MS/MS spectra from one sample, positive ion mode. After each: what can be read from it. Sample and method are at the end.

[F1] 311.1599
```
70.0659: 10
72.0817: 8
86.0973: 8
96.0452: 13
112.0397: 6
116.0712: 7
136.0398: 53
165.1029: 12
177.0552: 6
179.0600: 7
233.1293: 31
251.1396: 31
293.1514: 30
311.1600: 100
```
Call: Ion formula probably C15H23N2O5+. Retention 7.3 min.
Peak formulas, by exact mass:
70.0659: C4H8N+
72.0817: C4H10N+
86.0973: C5H12N+
96.0452: C5H6NO+
112.0397: C5H6NO2+
116.0712: C5H10NO2+
136.0398: C7H6NO2+
165.1029: C9H13N2O+
177.0552: C10H9O3+
233.1293: C13H17N2O2+ loss of C2H6O3
251.1396: C13H19N2O3+ loss of C2H4O2
293.1514: C15H21N2O4+ loss of H2O
311.1600: C15H23N2O5+ precursor

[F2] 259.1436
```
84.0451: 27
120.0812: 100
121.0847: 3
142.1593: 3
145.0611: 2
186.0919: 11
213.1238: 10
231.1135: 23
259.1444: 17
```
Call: Ion formula C15H19N2O2+; adduct and structure open. Retention 7.3 min.
Peak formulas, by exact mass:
84.0451: C4H6NO+
120.0812: C8H10N+
186.0919: C12H12NO+ loss of C3H7NO
231.1135: C13H15N2O2+ loss of C2H4
259.1444: C15H19N2O2+ precursor

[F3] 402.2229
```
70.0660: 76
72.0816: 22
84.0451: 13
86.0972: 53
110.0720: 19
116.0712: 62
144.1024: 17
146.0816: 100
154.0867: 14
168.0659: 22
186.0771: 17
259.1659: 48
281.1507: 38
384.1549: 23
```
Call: C18H32N3O7+; most likely C18H31N3O7 as [M+H]+. No structure assigned. Class: Carboxylic acids and derivatives. Retention 7.3 min.
Peak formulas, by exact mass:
70.0660: C4H8N+
72.0816: C4H10N+
84.0451: C4H6NO+
86.0972: C5H12N+
110.0720: C5H8N3+
116.0712: C5H10NO2+
144.1024: C7H14NO2+
146.0816: C6H12NO3+
154.0867: C8H12NO2+
168.0659: C8H10NO3+
186.0771: C8H12NO4+
259.1659: C12H23N2O4+
281.1507: C14H21N2O4+

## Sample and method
Source given for the study: cereal vinegar sediment (food)
Instrument: Q Exactive HF-X
Study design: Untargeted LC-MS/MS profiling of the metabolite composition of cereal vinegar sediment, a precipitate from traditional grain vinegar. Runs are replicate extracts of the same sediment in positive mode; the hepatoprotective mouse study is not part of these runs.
Method: positive mode, HSS T3, Q Exactive HF-X
Extract: 80% methanol
Material: cereal vinegar sediment
Dataset: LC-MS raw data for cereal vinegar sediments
Tags: cereal vinegar sediment, LC-MS
